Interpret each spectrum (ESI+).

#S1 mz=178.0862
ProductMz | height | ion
178.0858 | 100 | precursor
155.9742 | 6 | 
132.0806 | 97 | C9H10N+ (CH2O2 lost)
119.0491 | 4 | C8H7O+ (C2H5NO lost)
88.0220 | 9 | 
Best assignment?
C10H12NO2+; most likely C10H11NO2 as [M+H]+. No structure assigned. Observed at 1.6 min.
Chance of each structure for C10H11NO2 [M+H]+: 1,2,3,4-Tetrahydroisoquinoline-3-carboxylic acid, O=C(O)C1Cc2ccccc2CN1 (0.11) | O=C(O)C1NCCc2ccccc21 (0.03) | other (0.86)

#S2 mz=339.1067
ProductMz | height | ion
339.1066 | 17 | precursor
321.0959 | 8 | C16H17O7+ (H2O lost)
177.0542 | 100 | C10H9O3+
145.0283 | 6 | C9H5O2+
127.0388 | 5 | C6H7O3+
69.0339 | 4 | C4H5O+
Which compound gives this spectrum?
The ion is C16H19O8+. Observed at 2.8 min.

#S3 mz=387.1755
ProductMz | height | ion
369.1647 | 26 | C17H25N2O7+ (H2O lost)
369.1174 | 7 | 
351.1539 | 59 | C17H23N2O6+ (2 H2O lost)
339.1541 | 22 | C16H23N2O6+ (CH4O2 lost)
333.1432 | 6 | C17H21N2O5+ (3 H2O lost)
321.1438 | 28 | C16H21N2O5+ (CH6O3 lost)
255.1316 | 7 | 
253.1177 | 9 | C12H17N2O4+
243.1333 | 100 | C11H19N2O4+
220.0605 | 9 | 
209.1282 | 6 | C11H17N2O2+
207.0647 | 31 | C11H11O4+
197.1283 | 25 | C10H17N2O2+
192.0651 | 39 | C10H10NO3+
144.1019 | 7 | C7H14NO2+
132.1020 | 12 | C6H14NO2+
127.0391 | 4 | C6H7O3+
97.0286 | 20 | C5H5O2+
86.0967 | 5 | C5H12N+
84.0448 | 5 | C4H6NO+
What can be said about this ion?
Ion formula probably C17H27N2O8+. Observed at 3.0 min.

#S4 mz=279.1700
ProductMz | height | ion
279.1694 | 100 | precursor
248.1277 | 10 | C14H18NO3+ (CH5N lost)
177.0543 | 93 | C10H9O3+
176.0426 | 4 | 
149.0228 | 9 | C8H5O3+
129.1020 | 5 | C6H13N2O+
103.1231 | 15 | C5H15N2+
86.0967 | 7 | C5H12N+
72.0812 | 7 | C4H10N+
Identity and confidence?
C15H23N2O3+; most likely C15H22N2O3 as [M+H]+. No structure assigned. Likely class: Cinnamic acids and derivatives. Observed at 2.8 min.
Chance of each structure for C15H22N2O3 [M+H]+: Feruloylcadaverine, COc1cc(C=CC(=O)NCCCCCN)ccc1O (0.26) | CNCCCCNC(=O)C=Cc1ccc(O)c(OC)c1 (in silico) (0.10) | other (0.64)

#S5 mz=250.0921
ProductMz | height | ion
250.0885 | 9 | 
233.0648 | 5 | C9H13O7+ (NH3 lost)
232.1537 | 33 | 
215.0544 | 27 | C9H11O6+ (H2O + NH3 lost)
201.0391 | 16 | C8H9O6+ (CH7NO lost)
187.0597 | 100 | C8H11O5+ (CH5NO2 lost)
169.0492 | 16 | C8H9O4+ (CH7NO3 lost)
155.0331 | 6 | C7H7O4+ (C2H9NO3 lost)
141.0543 | 17 | C7H9O3+
137.0231 | 17 | C7H5O3+
130.0863 | 4 | 
127.0387 | 6 | C6H7O3+
121.0645 | 7 | C8H9O+
100.1123 | 7 | 
Best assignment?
C9H16NO7+; most likely C9H12O7 as [M+NH4]+. No structure assigned. Observed at 1.7 min.

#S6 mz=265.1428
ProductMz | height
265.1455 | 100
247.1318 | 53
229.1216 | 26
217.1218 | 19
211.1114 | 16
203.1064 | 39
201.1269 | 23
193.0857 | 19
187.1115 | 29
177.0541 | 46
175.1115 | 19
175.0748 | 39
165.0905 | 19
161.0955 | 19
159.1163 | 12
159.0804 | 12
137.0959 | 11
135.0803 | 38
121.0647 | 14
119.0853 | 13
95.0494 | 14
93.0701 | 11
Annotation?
Unassigned. Observed at 2.3 min.

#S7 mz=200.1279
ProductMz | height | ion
200.1276 | 100 | precursor
182.0808 | 3 | 
176.9716 | 4 | 
158.9609 | 8 | 
154.0859 | 37 | C8H12NO2+ (C2H6O lost)
153.9555 | 3 | 
146.9610 | 9 | 
140.1066 | 8 | C8H14NO+ (C2H4O2 lost)
135.9450 | 3 | 
128.9506 | 10 | 
88.9686 | 2 | 
70.0656 | 3 | C4H8N+
Which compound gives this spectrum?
The ion is C10H18NO3+. Observed at 1.9 min.

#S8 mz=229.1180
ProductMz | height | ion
229.1173 | 20 | precursor
183.1124 | 100 | C9H15N2O2+ (CH2O2 lost)
118.0862 | 58 | C5H12NO2+
116.0706 | 6 | C5H10NO2+
84.0447 | 36 | C4H6NO+
72.0812 | 42 | C4H10N+
70.0656 | 17 | C4H8N+
Best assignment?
The ion is C10H17N2O4+. Observed at 2.2 min.
Chance of each structure for C10H16N2O4 [M+H]+: Pyroglutamylvaline, CC(C)C(NC(=O)C1CCC(=O)N1)C(=O)O (0.29) | 3-(3,6-dioxo-5-propan-2-ylpiperazin-2-yl)propanoic acid, CC(C)C1NC(=O)C(CCC(=O)O)NC1=O (0.07) | other (0.64)

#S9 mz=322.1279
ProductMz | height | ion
322.1277 | 32 | precursor
207.0647 | 67 | C11H11O4+
175.0386 | 95 | C10H7O3+
131.0487 | 8 | C9H7O+
116.0706 | 100 | C5H10NO2+
70.0655 | 6 | C4H8N+
What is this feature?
The ion is C16H20NO6+. Observed at 2.8 min.

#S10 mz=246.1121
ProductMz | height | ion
246.1120 | 51 | precursor
126.0548 | 70 | C6H8NO2+
121.0647 | 100 | C8H9O+
108.0444 | 5 | C6H6NO+
What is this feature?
Ion formula probably C14H16NO3+. Observed at 1.7 min.

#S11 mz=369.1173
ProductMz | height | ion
369.1164 | 16 | precursor
351.1068 | 10 | C17H19O8+ (H2O lost)
207.0647 | 100 | C11H11O4+
175.0386 | 14 | C10H7O3+
127.0389 | 6 | C6H7O3+
69.0340 | 5 | C4H5O+
Annotation?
The ion is C17H21O9+. Observed at 3.0 min.

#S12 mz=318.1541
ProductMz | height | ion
265.1065 | 9 | C14H17O5+ (2 H2O + NH3 lost)
247.0955 | 7 | C14H15O4+ (H9NO3 lost)
229.0846 | 5 | C14H13O3+ (H11NO4 lost)
205.0859 | 12 | C12H13O3+
187.0747 | 12 | C12H11O2+
181.0491 | 20 | 
180.0866 | 4 | C6H14NO5+
163.0598 | 9 | C6H11O5+
145.0492 | 32 | C6H9O4+
139.0387 | 12 | C7H7O3+
138.0911 | 64 | 
127.0389 | 14 | C6H7O3+
121.0647 | 100 | C8H9O+
97.0285 | 5 | C5H5O2+
91.0393 | 4 | C3H7O3+
85.0287 | 34 | C4H5O2+
What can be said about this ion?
The ion is C14H24NO7+. Observed at 2.1 min.

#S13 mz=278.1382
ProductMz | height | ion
278.1384 | 27 | precursor
213.9217 | 4 | 
163.0749 | 74 | C10H11O2+
142.0858 | 5 | C7H12NO2+
131.0488 | 100 | C9H7O+
116.0705 | 28 | C5H10NO2+
72.0812 | 5 | C4H10N+
Identity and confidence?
The ion is C15H20NO4+. Observed at 2.5 min.

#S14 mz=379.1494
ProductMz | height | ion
379.1481 | 100 | precursor
361.1382 | 4 | C18H21N2O6+ (H2O lost)
306.1329 | 35 | C16H20NO5+ (C2H3NO2 lost)
259.1069 | 14 | C14H15N2O3+
217.0966 | 88 | C12H13N2O2+
186.0904 | 7 | C12H12NO+
144.0805 | 94 | C10H10N+
85.0286 | 5 | C4H5O2+
Annotation?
C18H23N2O7+; most likely C18H22N2O7 as [M+H]+. No structure assigned. Observed at 1.7 min.
Chance of each structure for C18H22N2O7 [M+H]+: O=C(O)C1Cc2c(n(C3OC(CO)C(O)C(O)C3O)c3ccccc23)CN1 (in silico) (0.20) | other (0.80)

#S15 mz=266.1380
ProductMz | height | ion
266.1379 | 100 | precursor
248.1330 | 5 | 
248.0909 | 3 | 
248.0542 | 2 | 
242.8912 | 2 | 
207.0647 | 21 | C11H11O4+ (C3H9N lost)
206.1168 | 3 | C12H16NO2+ (C2H4O2 lost)
204.1082 | 2 | 
202.1289 | 1 | 
188.1145 | 1 | 
178.0564 | 2 | 
163.0749 | 14 | C10H11O2+
163.0384 | 2 | C9H7O3+
151.0768 | 1 | 
146.0915 | 2 | 
131.0489 | 20 | C9H7O+
121.0642 | 3 | C8H9O+
116.0702 | 2 | C5H10NO2+
104.0706 | 16 | C4H10NO2+
84.0811 | 14 | C5H10N+
72.0810 | 3 | C4H10N+
70.0655 | 3 | C4H8N+
Identity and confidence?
The ion is C14H20NO4+. Observed at 2.3 min.

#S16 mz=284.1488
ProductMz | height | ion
284.1501 | 43 | precursor
266.1378 | 16 | C14H20NO4+ (H2O lost)
225.0751 | 100 | C11H13O5+ (C3H9N lost)
Which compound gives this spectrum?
C14H22NO5+; most likely C14H22NO5 as [M]+. No structure assigned. Observed at 2.4 min.
Chance of each structure for C14H22NO5 [M]+: COc1cc(C(=O)OCC[N+](C)(C)C)cc(OC)c1O (in silico) (0.23) | other (0.77)

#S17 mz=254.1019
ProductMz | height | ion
254.1017 | 46 | precursor
165.0542 | 4 | C9H9O3+ (C3H7NO2 lost)
151.0751 | 37 | C9H11O2+
140.0339 | 100 | C6H6NO3+
121.0648 | 5 | C8H9O+
121.0281 | 5 | C7H5O2+
69.0704 | 4 | C5H9+
Which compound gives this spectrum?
C12H16NO5+; most likely C12H15NO5 as [M+H]+. No structure assigned. Observed at 1.7 min.
Chance of each structure for C12H15NO5 [M+H]+: O=C(O)CCCCCOC(=O)c1cccnc1O (in silico) (0.04) | CC(C)CC(OC(=O)c1cccnc1O)C(=O)O (in silico) (0.04) | CC(CCCC(=O)O)OC(=O)c1cccnc1O (in silico) (0.03) | other (0.89)

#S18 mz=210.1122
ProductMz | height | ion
210.1113 | 100 | precursor
192.1009 | 4 | C11H14NO2+ (H2O lost)
178.0856 | 10 | C10H12NO2+ (CH4O lost)
168.1455 | 4 | 
164.1064 | 5 | C10H14NO+ (CH2O2 lost)
164.0699 | 3 | C9H10NO2+ (C2H6O lost)
152.1143 | 3 | 
140.0338 | 60 | C6H6NO3+ (C5H10 lost)
124.0390 | 3 | C6H6NO2+ (C5H10O lost)
121.0647 | 30 | C8H9O+ (C3H7NO2 lost)
110.0599 | 8 | C6H8NO+
86.0602 | 6 | C4H8NO+
71.0860 | 5 | C5H11+
Identity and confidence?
C11H16NO3+; most likely C11H15NO3 as [M+H]+. No structure assigned. Observed at 2.2 min.
Chance of each structure for C11H15NO3 [M+H]+: CC(C)CCOC(=O)c1cccnc1O (in silico) (0.14) | CCC(C)COC(=O)c1cccnc1O (in silico) (0.04) | CC(C)C(C)OC(=O)c1cccnc1O (in silico) (0.03) | other (0.79)

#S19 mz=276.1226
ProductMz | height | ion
276.1217 | 49 | precursor
151.0750 | 100 | C9H11O2+
126.0548 | 21 | C6H8NO2+
Best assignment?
C15H18NO4+; most likely C15H17NO4 as [M+H]+. No structure assigned. Observed at 2.1 min.
Chance of each structure for C15H17NO4 [M+H]+: 4-[2-(4-hydroxy-3-methoxyphenyl)ethylamino]benzene-1,2-diol, COc1cc(CCNc2ccc(O)c(O)c2)ccc1O (0.12) | other (0.88)

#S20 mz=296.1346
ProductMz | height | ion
296.1337 | 92 | precursor
250.0919 | 6 | 
164.0927 | 100 | C7H10N5+
What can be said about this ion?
C12H18N5O4+; most likely C12H17N5O4 as [M+H]+. No structure assigned. Observed at 1.8 min.
Chance of each structure for C12H17N5O4 [M+H]+: N6,N6-Dimethyladenosine, CN(C)c1ncnc2c1ncn2C1OC(CO)C(O)C1O (0.34) | n6-ethyladenosine, CCNc1ncnc2c1ncn2C1OC(CO)C(O)C1O (0.04) | CNc1nc(C)nc2c1ncn2C1OC(CO)C(O)C1O (0.04) | other (0.58)

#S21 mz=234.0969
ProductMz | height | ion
188.0913 | 100 | C8H14NO4+ (CH2O2 lost)
142.0859 | 16 | C7H12NO2+ (C2H4O4 lost)
118.0862 | 22 | C5H12NO2+
116.0342 | 8 | C4H6NO3+
89.0235 | 14 | C3H5O3+
72.0812 | 75 | C4H10N+
71.0130 | 4 | C3H3O2+
What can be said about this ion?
C9H16NO6+; most likely C9H15NO6 as [M+H]+. No structure assigned. Observed at 1.9 min.
Chance of each structure for C9H15NO6 [M+H]+: CC(C)C(NC(=O)CC(O)C(=O)O)C(=O)O (0.45) | CC(C)C(NC(=O)C(O)CC(=O)O)C(=O)O (0.26) | other (0.29)

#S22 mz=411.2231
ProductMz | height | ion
411.2235 | 100 | precursor
394.1969 | 2 | C19H28N3O6+ (NH3 lost)
291.1851 | 1 | 
249.1709 | 14 | C13H21N4O+
219.0954 | 1 | 
218.1286 | 3 | C12H16N3O+
194.1019 | 31 | C7H16NO5+
176.0916 | 22 | C7H14NO4+
175.1224 | 4 | C11H15N2+
158.0809 | 4 | C7H12NO3+
129.1015 | 2 | C6H13N2O+
74.0603 | 3 | C3H8NO+
67.9408 | 6 | 
What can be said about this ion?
Ion formula probably C19H31N4O6+. Observed at 2.6 min.

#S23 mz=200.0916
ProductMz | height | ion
200.0914 | 100 | precursor
182.0806 | 23 | C9H12NO3+ (H2O lost)
182.0443 | 11 | 
176.9716 | 13 | 
172.0962 | 28 | C8H14NO3+ (CO lost)
158.9610 | 19 | 
154.0858 | 38 | C8H12NO2+ (CH2O2 lost)
154.0495 | 6 | C7H8NO3+ (C2H6O lost)
153.9555 | 8 | 
146.9610 | 25 | 
142.0497 | 7 | C6H8NO3+ (C3H6O lost)
140.0703 | 17 | C7H10NO2+ (C2H4O2 lost)
135.9450 | 8 | 
130.0497 | 68 | C5H8NO3+ (C4H6O lost)
128.9505 | 25 | 
121.0647 | 22 | C8H9O+ (CH5NO3 lost)
98.0601 | 8 | C5H8NO+
88.9687 | 5 | 
87.0443 | 6 | C4H7O2+
86.0603 | 45 | C4H8NO+
84.0447 | 11 | C4H6NO+
80.0498 | 6 | C5H6N+
Identity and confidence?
The ion is C9H14NO4+. Observed at 1.6 min.

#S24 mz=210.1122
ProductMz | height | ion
210.1119 | 100 | precursor
140.0339 | 10 | C6H6NO3+ (C5H10 lost)
138.0910 | 2 | C8H12NO+ (C3H4O2 lost)
121.0648 | 5 | C8H9O+ (C3H7NO2 lost)
96.0446 | 19 | C5H6NO+
71.0859 | 1 | C5H11+
69.0703 | 2 | C5H9+
Annotation?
The ion is C11H16NO3+. Observed at 2.7 min.

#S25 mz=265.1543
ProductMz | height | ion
265.1542 | 100 | precursor
234.1117 | 14 | C13H16NO3+ (CH5N lost)
163.0385 | 48 | C9H7O3+
129.1021 | 4 | C6H13N2O+
103.1231 | 26 | C5H15N2+
86.0967 | 15 | C5H12N+
72.0813 | 8 | C4H10N+
Best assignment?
C14H21N2O3+; most likely C14H20N2O3 as [M+H]+. No structure assigned. Observed at 1.6 min.
Chance of each structure for C14H20N2O3 [M+H]+: CNCCCCNC(=O)C=Cc1ccc(O)c(O)c1 (in silico) (0.11) | N-(5-aminopentyl)-3-(3,4-dihydroxyphenyl)prop-2-enamide, NCCCCCNC(=O)C=Cc1ccc(O)c(O)c1 (in silico) (0.09) | other (0.80)

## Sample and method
Sample origin: Solanum cladotrichum
Acquired on: Q Exactive Plus
Preparation in this study: Herbarium plant material extracted; LC-MS/MS on Q Exactive Plus in positive mode.
Method: positive mode, Q Exactive Plus
Material: herbarium plant specimen
Dataset: RFA Herbarium Solanum samples 2018
